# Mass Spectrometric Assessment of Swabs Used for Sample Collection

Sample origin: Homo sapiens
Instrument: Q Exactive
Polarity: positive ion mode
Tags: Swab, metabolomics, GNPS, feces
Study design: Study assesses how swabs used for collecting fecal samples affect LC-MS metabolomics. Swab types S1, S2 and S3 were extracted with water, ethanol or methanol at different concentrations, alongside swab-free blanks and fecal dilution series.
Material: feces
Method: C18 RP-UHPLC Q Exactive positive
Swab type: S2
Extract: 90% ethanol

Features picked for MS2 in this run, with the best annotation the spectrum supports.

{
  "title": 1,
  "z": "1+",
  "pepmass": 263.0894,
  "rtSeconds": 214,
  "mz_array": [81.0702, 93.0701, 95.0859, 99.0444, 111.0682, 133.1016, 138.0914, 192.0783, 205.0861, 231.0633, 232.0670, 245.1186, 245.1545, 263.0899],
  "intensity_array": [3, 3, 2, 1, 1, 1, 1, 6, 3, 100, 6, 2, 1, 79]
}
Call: Ion C12H16NaO5+, likely [M+Na]+ of C12H16O5; structure open.
Assigned peaks: 231.0633 C11H12NaO4+ (loss of CH4O); 263.0899 precursor

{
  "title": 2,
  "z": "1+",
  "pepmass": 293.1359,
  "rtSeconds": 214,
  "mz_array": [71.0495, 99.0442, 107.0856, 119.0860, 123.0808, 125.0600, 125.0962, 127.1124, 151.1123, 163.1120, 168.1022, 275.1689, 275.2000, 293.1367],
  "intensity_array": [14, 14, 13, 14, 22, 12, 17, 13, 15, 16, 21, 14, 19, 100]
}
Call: The ion is C14H22NaO5+. Another ion of the same compound would help confirm this.
Assigned peaks: 71.0495 C4H7O+; 99.0442 C5H7O2+; 107.0856 C8H11+; 119.0860 C9H11+; 123.0808 C8H11O+; 125.0600 C7H9O2+; 125.0962 C8H13O+; 127.1124 C8H15O+; 151.1123 C10H15O+; 163.1120 C11H15O+; 293.1367 precursor

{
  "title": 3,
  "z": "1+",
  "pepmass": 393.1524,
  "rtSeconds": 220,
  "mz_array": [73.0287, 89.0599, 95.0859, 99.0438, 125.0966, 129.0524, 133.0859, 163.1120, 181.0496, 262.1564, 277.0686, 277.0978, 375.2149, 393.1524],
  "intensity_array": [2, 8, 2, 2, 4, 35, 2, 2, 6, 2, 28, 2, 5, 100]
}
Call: Ion C18H26NaO8+, likely [M+Na]+ of C18H26O8; structure open.
Candidates for C18H26O8 [M+Na]+, with the chance of each: CCOCCOCCOC(=O)c1ccccc1C(=O)OCCOCCO (in silico): 0.18; other: 0.82
Assigned peaks: 73.0287 C3H5O2+; 89.0599 C4H9O2+; 95.0859 C7H11+; 99.0438 C5H7O2+; 125.0966 C8H13O+; 129.0524 C4H10NaO3+; 133.0859 C6H13O3+; 163.1120 C11H15O+; 181.0496 C9H9O4+; 277.0686 C12H14NaO6+; 393.1524 precursor

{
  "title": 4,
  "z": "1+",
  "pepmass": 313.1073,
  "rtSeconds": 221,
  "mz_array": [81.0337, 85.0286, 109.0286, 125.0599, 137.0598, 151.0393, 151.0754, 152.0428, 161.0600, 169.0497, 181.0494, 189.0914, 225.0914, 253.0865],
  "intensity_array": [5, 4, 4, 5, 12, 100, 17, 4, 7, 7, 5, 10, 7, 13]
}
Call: Tentative composition C18H17O5+.
Assigned peaks: 81.0337 C5H5O+; 85.0286 C4H5O2+; 125.0599 C7H9O2+; 137.0598 C8H9O2+; 151.0393 C8H7O3+; 151.0754 C9H11O2+; 161.0600 C10H9O2+; 169.0497 C8H9O4+; 181.0494 C9H9O4+; 189.0914 C12H13O2+; 225.0914 C15H13O2+ (loss of C3H4O3); 253.0865 C16H13O3+ (loss of C2H4O2)

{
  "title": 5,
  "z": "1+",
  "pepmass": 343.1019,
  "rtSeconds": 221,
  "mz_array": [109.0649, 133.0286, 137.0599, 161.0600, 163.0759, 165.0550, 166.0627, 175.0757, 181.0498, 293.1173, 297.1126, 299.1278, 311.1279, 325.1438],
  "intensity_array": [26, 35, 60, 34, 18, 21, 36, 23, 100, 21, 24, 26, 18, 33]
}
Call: The ion is C15H19O9+.
Assigned peaks: 109.0649 C7H9O+; 133.0286 C8H5O2+; 137.0599 C8H9O2+; 161.0600 C10H9O2+; 163.0759 C10H11O2+; 165.0550 C9H9O3+; 166.0627 C9H10O3+•; 175.0757 C11H11O2+; 181.0498 C9H9O4+
